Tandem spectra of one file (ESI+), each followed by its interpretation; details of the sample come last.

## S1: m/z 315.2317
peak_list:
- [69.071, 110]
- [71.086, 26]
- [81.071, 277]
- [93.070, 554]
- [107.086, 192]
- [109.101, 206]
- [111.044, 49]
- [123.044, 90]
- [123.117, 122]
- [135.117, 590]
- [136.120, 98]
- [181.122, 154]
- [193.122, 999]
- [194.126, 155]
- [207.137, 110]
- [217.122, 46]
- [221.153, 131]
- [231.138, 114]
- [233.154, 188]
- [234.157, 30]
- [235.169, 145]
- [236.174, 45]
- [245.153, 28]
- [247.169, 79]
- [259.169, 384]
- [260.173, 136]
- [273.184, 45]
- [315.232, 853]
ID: Likely formula C21H30O2 ([M+H]+, ion C21H31O2+). Observed at 29.1 min.
Peak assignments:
- 315.232: C21H31O2+ precursor
- 259.169: C17H23O2+
- 247.169: C16H23O2+
- 235.169: C15H23O2+
- 233.154: C15H21O2+
- 231.138: C15H19O2+
- 221.153: C14H21O2+
- 217.122: C14H17O2+
- 207.137: C13H19O2+
- 193.122: C12H17O2+
- 181.122: C11H17O2+
- 135.117: C10H15+
- 123.117: C9H15+
- 123.044: C7H7O2+
- 111.044: C6H7O2+
- 109.101: C8H13+
- 107.086: C8H11+
- 93.070: C7H9+
- 81.071: C6H9+
- 69.071: C5H9+
Ranked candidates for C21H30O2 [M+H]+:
- delta9-Tetrahydrocannabinol, CCCCCc1cc(O)c2c(c1)OC(C)(C)C1CCC(C)=CC21 (0.21)
- Cannabidiol, C=C(C)C1CCC(C)=CC1c1c(O)cc(CCCCC)cc1O (0.19)
- Isotetrahydrocannabinol, C=C(C)C1CCC2(C)CC1c1c(O)cc(CCCCC)cc1O2 (0.04)
- C=C(C)C1CCC=C(C)C1c1c(O)cc(CCCCC)cc1O (0.04)
- CC=CC1CCC(C)=CC1c1c(O)cc(CCCCC)cc1O (0.04)
- other (0.48)

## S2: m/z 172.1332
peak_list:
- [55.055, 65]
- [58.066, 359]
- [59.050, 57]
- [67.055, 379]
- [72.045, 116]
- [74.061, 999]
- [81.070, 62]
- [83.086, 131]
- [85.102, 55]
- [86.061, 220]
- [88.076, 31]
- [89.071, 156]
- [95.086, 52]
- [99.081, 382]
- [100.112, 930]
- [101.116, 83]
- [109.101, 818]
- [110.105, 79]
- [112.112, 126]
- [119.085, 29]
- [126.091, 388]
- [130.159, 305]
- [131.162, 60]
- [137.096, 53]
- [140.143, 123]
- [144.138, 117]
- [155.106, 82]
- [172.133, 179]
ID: The ion is C9H18NO2+. Observed at 29.1 min.
Peak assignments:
- 172.133: C9H18NO2+ precursor
- 155.106: C9H15O2+
- 137.096: C9H13O+
- 109.101: C8H13+
- 99.081: C6H11O+
- 95.086: C7H11+
- 85.102: C6H13+
- 83.086: C6H11+
- 81.070: C6H9+
- 67.055: C5H7+
- 59.050: C3H7O+
- 55.055: C4H7+

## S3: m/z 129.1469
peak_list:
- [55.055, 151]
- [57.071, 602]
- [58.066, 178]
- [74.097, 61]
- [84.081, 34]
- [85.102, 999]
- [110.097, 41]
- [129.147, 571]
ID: Unknown. Observed at 29.0 min.

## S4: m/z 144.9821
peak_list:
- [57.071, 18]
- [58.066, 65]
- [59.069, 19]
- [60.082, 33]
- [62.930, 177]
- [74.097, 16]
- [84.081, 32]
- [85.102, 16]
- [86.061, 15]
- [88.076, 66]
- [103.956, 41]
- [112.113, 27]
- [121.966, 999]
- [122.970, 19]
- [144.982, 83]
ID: Not annotated. Observed at 29.1 min.

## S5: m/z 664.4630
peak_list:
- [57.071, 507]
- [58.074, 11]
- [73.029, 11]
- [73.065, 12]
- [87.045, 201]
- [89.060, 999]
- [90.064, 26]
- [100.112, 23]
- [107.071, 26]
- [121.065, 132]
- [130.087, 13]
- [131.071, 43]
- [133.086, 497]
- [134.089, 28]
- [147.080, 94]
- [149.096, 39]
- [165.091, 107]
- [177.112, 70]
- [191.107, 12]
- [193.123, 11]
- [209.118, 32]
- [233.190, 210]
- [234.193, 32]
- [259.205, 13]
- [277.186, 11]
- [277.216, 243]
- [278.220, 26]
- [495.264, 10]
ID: Likely formula C34H62O11 ([M+NH4]+, ion C34H66NO11+). Observed at 29.1 min.
Peak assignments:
- 277.216: C18H29O2+
- 233.190: C16H25O+
- 177.112: C8H17O4+
- 165.091: C10H13O2+
- 147.080: C10H11O+
- 133.086: C6H13O3+
- 131.071: C6H11O3+
- 121.065: C8H9O+
- 89.060: C4H9O2+
- 87.045: C4H7O2+
- 57.071: C4H9+
Ranked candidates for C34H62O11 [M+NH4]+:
- Oxtoxynol-10, CC(C)(C)CC(C)(C)c1ccc(OCCOCCOCCOCCOCCOCCOCCOCCOCCOCCO)cc1 (0.48)
- CCCCCCCCc1ccc(OCCOCCOCCOCCOCCOCCOCCOCCOCCOCCO)cc1 (0.10)
- other (0.42)

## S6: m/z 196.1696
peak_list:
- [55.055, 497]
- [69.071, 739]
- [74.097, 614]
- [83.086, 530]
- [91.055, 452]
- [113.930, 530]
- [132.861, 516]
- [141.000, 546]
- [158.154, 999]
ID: The ion is C12H22NO+. Observed at 29.1 min.
Peak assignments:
- 158.154: C9H20NO+
- 91.055: C7H7+
- 83.086: C6H11+
- 74.097: C4H12N+
- 69.071: C5H9+
- 55.055: C4H7+

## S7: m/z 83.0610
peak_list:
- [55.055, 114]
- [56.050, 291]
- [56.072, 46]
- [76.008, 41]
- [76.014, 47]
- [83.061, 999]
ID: Unassigned. Observed at 29.1 min.

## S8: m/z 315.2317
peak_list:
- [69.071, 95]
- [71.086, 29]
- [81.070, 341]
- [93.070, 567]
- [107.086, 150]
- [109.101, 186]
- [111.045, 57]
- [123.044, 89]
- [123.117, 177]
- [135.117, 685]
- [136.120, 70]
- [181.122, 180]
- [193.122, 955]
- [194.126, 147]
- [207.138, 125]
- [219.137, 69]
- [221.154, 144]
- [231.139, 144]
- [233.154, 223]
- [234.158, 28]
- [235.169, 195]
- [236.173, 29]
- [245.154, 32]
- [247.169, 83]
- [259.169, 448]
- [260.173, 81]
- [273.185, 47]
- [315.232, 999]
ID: Likely formula C21H30O2 ([M+H]+, ion C21H31O2+). Observed at 29.1 min.
Peak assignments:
- 315.232: C21H31O2+ precursor
- 273.185: C18H25O2+
- 259.169: C17H23O2+
- 247.169: C16H23O2+
- 235.169: C15H23O2+
- 233.154: C15H21O2+
- 221.154: C14H21O2+
- 219.137: C14H19O2+
- 207.138: C13H19O2+
- 193.122: C12H17O2+
- 181.122: C11H17O2+
- 135.117: C10H15+
- 123.117: C9H15+
- 123.044: C7H7O2+
- 111.045: C6H7O2+
- 109.101: C8H13+
- 107.086: C8H11+
- 93.070: C7H9+
- 81.070: C6H9+
- 69.071: C5H9+
Ranked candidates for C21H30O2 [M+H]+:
- delta9-Tetrahydrocannabinol, CCCCCc1cc(O)c2c(c1)OC(C)(C)C1CCC(C)=CC21 (0.21)
- Cannabidiol, C=C(C)C1CCC(C)=CC1c1c(O)cc(CCCCC)cc1O (0.19)
- Isotetrahydrocannabinol, C=C(C)C1CCC2(C)CC1c1c(O)cc(CCCCC)cc1O2 (0.04)
- C=C(C)C1CCC=C(C)C1c1c(O)cc(CCCCC)cc1O (0.04)
- CC=CC1CCC(C)=CC1c1c(O)cc(CCCCC)cc1O (0.04)
- other (0.48)

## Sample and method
Study organism: Water
Run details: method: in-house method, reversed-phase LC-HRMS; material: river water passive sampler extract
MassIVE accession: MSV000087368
